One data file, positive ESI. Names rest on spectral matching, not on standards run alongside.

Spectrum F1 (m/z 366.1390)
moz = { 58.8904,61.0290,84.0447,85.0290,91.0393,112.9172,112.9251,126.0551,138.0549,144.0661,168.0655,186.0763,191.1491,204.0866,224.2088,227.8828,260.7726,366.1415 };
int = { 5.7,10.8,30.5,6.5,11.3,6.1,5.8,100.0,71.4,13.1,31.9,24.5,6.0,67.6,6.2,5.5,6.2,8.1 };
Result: Ion formula C14H24NO10+; adduct and structure open. RT 0.2 min.
Annotated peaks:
- 61.0290 C2H5O2+
- 84.0447 C4H6NO+
- 85.0290 C4H5O2+
- 91.0393 C3H7O3+
- 126.0551 C6H8NO2+
- 138.0549 C7H8NO2+
- 144.0661 C6H10NO3+
- 168.0655 C8H10NO3+
- 186.0763 C8H12NO4+
- 204.0866 C8H14NO5+
- 366.1415 precursor

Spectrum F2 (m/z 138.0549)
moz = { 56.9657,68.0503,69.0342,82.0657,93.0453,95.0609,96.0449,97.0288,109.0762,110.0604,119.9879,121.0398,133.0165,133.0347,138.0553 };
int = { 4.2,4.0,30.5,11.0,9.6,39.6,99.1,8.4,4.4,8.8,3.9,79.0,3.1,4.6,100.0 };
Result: Ion formula C7H8NO2+; adduct and structure open. RT 0.3 min.
Annotated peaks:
- 68.0503 C4H6N+ (C3H2O2 lost)
- 69.0342 C4H5O+ (C3H3NO lost)
- 82.0657 C5H8N+ (C2O2 lost)
- 96.0449 C5H6NO+ (C2H2O lost)
- 97.0288 C5H5O2+ (C2H3N lost)
- 110.0604 C6H8NO+ (CO lost)
- 138.0553 precursor

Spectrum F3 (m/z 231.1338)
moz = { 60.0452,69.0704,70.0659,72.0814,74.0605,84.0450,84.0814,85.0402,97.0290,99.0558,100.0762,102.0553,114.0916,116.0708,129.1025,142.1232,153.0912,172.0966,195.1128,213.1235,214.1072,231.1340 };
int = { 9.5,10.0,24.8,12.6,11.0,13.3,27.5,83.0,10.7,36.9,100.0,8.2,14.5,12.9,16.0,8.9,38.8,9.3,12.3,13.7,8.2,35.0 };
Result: C10H19N2O4+; most likely C10H18N2O4 as [M+H]+. No structure assigned. RT 0.4 min.
Annotated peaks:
- 60.0452 C2H6NO+
- 69.0704 C5H9+
- 70.0659 C4H8N+
- 72.0814 C4H10N+
- 74.0605 C3H8NO+
- 84.0450 C4H6NO+
- 84.0814 C5H10N+
- 85.0402 C3H5N2O+
- 97.0290 C5H5O2+
- 99.0558 C4H7N2O+
- 100.0762 C5H10NO+
- 102.0553 C4H8NO2+
- 114.0916 C6H12NO+
- 116.0708 C5H10NO2+
- 129.1025 C6H13N2O+
- 142.1232 C8H16NO+ (C2H3NO3 lost)
- 153.0912 C9H13O2+ (CH6N2O2 lost)
- 172.0966 C8H14NO3+ (C2H5NO lost)
- 195.1128 C10H15N2O2+ (2 H2O lost)
- 213.1235 C10H17N2O3+ (H2O lost)
- 214.1072 C10H16NO4+ (NH3 lost)
- 231.1340 precursor

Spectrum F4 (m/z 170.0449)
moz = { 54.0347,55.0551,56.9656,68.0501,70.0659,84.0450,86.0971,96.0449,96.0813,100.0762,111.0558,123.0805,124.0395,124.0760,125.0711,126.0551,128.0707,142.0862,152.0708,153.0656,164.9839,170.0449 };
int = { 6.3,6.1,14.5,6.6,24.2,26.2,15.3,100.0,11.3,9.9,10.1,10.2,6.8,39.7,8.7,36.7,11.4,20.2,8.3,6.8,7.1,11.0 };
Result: Ion formula C7H8NO4+; adduct and structure open. RT 0.6 min.
Annotated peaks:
- 54.0347 C3H4N+
- 55.0551 C4H7+
- 68.0501 C4H6N+
- 70.0659 C4H8N+ (C3O4 lost)
- 84.0450 C4H6NO+ (C3H2O3 lost)
- 96.0449 C5H6NO+ (C2H2O3 lost)
- 124.0395 C6H6NO2+ (CH2O2 lost)
- 126.0551 C6H8NO2+ (CO2 lost)
- 170.0449 precursor

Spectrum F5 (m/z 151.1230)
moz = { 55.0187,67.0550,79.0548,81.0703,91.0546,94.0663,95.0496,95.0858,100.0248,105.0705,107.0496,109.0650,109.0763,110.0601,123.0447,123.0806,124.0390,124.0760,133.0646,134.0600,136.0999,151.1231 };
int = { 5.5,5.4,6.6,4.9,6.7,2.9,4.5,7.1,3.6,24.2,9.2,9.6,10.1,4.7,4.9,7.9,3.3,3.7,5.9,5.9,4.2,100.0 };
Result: Ion formula C9H15N2+; adduct and structure open. RT 0.6 min.
Annotated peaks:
- 67.0550 C5H7+ (C4H8N2 lost)
- 79.0548 C6H7+ (C3H8N2 lost)
- 81.0703 C6H9+ (C3H6N2 lost)
- 91.0546 C7H7+ (C2H8N2 lost)
- 94.0663 C6H8N+ (C3H7N lost)
- 95.0858 C7H11+ (C2H4N2 lost)
- 105.0705 C8H9+ (CH6N2 lost)
- 109.0763 C6H9N2+ (C3H6 lost)
- 136.0999 C8H12N2+•
- 151.1231 precursor

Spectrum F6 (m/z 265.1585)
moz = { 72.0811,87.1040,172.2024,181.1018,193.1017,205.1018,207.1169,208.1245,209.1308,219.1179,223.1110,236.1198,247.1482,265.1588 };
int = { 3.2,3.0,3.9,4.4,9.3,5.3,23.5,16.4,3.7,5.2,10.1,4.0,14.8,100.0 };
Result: Ion formula C19H21O+; adduct and structure open. RT 2.3 min.
Annotated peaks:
- 181.1018 C14H13+ (C5H8O lost)
- 193.1017 C15H13+ (C4H8O lost)
- 205.1018 C16H13+ (C3H8O lost)
- 207.1169 C16H15+ (C3H6O lost)
- 208.1245 C16H16+•
- 219.1179 C17H15+ (C2H6O lost)
- 236.1198 C17H16O+•
- 247.1482 C19H19+ (H2O lost)
- 265.1588 precursor

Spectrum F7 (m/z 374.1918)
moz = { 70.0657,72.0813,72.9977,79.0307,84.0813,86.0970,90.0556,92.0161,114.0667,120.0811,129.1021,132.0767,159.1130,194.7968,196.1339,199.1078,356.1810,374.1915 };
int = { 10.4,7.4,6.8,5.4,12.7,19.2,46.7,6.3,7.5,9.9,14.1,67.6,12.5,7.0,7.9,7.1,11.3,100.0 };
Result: Formula C16H27N3O7 ([M+H]+), rings plus double bonds: 5. No structure assigned. RT 2.4 min.
Annotated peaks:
- 70.0657 C4H8N+
- 72.0813 C4H10N+
- 84.0813 C5H10N+
- 86.0970 C5H12N+
- 90.0556 C3H8NO2+
- 114.0667 C4H8N3O+
- 120.0811 C8H10N+
- 129.1021 C6H13N2O+
- 132.0767 C4H10N3O2+
- 159.1130 C7H15N2O2+
- 196.1339 C11H18NO2+
- 199.1078 C9H15N2O3+
- 374.1915 precursor

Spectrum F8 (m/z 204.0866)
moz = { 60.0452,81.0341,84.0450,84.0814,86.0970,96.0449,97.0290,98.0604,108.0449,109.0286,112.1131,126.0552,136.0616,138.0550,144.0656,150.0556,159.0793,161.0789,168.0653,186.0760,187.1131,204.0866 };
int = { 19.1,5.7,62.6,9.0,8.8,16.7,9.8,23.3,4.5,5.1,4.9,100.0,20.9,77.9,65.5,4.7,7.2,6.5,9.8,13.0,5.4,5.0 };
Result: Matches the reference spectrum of N-acetylglucosamine. Formula C8H15NO6, ion [M+H-H2O]+, structure CC(=O)NC1C(O)OC(CO)C(O)C1O. Could also be N-Acetyl-D-Mannosamine (CC(=O)NC(C=O)C(O)C(O)C(O)CO). Compound class: Organic oxygen compounds / Organooxygen compounds. RT 2.4 min.
Annotated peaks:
- 60.0452 C2H6NO+
- 81.0341 C5H5O+
- 84.0450 C4H6NO+
- 96.0449 C5H6NO+
- 97.0290 C5H5O2+
- 98.0604 C5H8NO+
- 108.0449 C6H6NO+ (C2H8O4 lost)
- 109.0286 C6H5O2+ (C2H9NO3 lost)
- 126.0552 C6H8NO2+ (C2H6O3 lost)
- 138.0550 C7H8NO2+ (CH6O3 lost)
- 144.0656 C6H10NO3+ (C2H4O2 lost)
- 168.0653 C8H10NO3+ (2 H2O lost)
- 186.0760 C8H12NO4+ (H2O lost)
- 204.0866 precursor

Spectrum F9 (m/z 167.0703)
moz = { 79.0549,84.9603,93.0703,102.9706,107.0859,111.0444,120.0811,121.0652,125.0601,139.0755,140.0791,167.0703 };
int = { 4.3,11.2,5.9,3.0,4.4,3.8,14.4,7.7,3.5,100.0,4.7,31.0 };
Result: Precursor ion composition C9H11O3+; no structure assigned. RT 2.5 min.
Annotated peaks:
- 79.0549 C6H7+ (C3H4O3 lost)
- 93.0703 C7H9+ (C2H2O3 lost)
- 121.0652 C8H9O+ (CH2O2 lost)
- 139.0755 C8H11O2+ (CO lost)
- 167.0703 precursor

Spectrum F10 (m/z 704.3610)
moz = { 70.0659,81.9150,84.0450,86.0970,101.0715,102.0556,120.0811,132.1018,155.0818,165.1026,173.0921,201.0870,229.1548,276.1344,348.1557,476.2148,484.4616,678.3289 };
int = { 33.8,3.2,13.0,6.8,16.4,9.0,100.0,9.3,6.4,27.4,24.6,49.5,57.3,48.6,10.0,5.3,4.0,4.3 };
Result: C33H50N7O10+; most likely C33H49N7O10 as [M+H]+. No structure assigned. Likely class: Polypeptides. RT 3.1 min.
Annotated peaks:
- 70.0659 C4H8N+
- 84.0450 C4H6NO+
- 86.0970 C5H12N+
- 101.0715 C4H9N2O+
- 102.0556 C4H8NO2+
- 120.0811 C8H10N+
- 132.1018 C6H14NO2+
- 155.0818 C7H11N2O2+
- 165.1026 C9H13N2O+
- 173.0921 C7H13N2O3+
- 201.0870 C8H13N2O4+
- 229.1548 C11H21N2O3+
- 276.1344 C14H18N3O3+
- 348.1557 C17H22N3O5+
- 476.2148 C22H30N5O7+

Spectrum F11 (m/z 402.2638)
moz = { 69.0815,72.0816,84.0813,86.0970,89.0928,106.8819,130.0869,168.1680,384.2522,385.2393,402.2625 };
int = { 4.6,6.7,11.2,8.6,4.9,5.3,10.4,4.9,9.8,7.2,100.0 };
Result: Ion formula C24H36NO4+; adduct and structure open. RT 3.2 min.
Annotated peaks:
- 72.0816 C4H10N+
- 84.0813 C5H10N+
- 86.0970 C5H12N+
- 130.0869 C6H12NO2+
- 385.2393 C24H33O4+ (NH3 lost)
- 402.2625 precursor
Ranked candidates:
- Aspochalasin D, CC1=CC2C=C(C)C(C)C3C(CC(C)C)N=C(O)C23C(=O)C=CC(O)C(O)CC1 as [M+H]+ (13%)
- Resibufogenin, CC12CCC(O)CC1CCC1C2CCC2(C)C(c3ccc(=O)oc3)CC3OC312 as [M+NH4]+ (11%)
- Aspochalasin S, CC1=CC2C=C(C)C(C)C3C(CC(C)C)NC(=O)C23C(=O)CC(O)C(=O)CCC1 as [M+H]+ (5%)
- none of these (71%)

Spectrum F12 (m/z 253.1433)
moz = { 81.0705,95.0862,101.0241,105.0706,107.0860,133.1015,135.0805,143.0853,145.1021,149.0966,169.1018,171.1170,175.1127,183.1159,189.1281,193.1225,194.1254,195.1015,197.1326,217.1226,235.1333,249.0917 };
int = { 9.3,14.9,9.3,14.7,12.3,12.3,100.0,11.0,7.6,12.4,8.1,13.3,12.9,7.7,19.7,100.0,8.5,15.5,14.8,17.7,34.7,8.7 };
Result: C14H21O4+; most likely C14H20O4 as [M+H]+. No structure assigned. RT 3.2 min.
Annotated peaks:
- 81.0705 C6H9+
- 95.0862 C7H11+
- 101.0241 C4H5O3+
- 105.0706 C8H9+
- 107.0860 C8H11+
- 133.1015 C10H13+
- 135.0805 C9H11O+
- 143.0853 C11H11+
- 145.1021 C11H13+
- 149.0966 C10H13O+
- 169.1018 C13H13+ (CH8O4 lost)
- 171.1170 C13H15+ (CH6O4 lost)
- 175.1127 C12H15O+ (C2H6O3 lost)
- 189.1281 C13H17O+ (CH2O2 + H2O lost)
- 193.1225 C12H17O2+ (C2H4O2 lost)
- 195.1015 C11H15O3+ (C3H6O lost)
- 217.1226 C14H17O2+ (2 H2O lost)
- 235.1333 C14H19O3+ (H2O lost)
Ranked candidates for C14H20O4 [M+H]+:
- CC1CCC2CC(=O)OC3OC4(C)CCC1C23O4 (13%)
- none of these (87%)

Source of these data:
Source: Rattus norvegicus
Mass spectrometer: Q Exactive
Method: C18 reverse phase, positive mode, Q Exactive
Material: feces
Extract: methanol-water methanol-water (1:1)
Latitude and longitude as deposited: 42.06 N, 87.67 W
Time: time point 2
Treatment: control diet
Strain: Sprague Dawley
Dataset: ONR Primary - Stool and Plasma
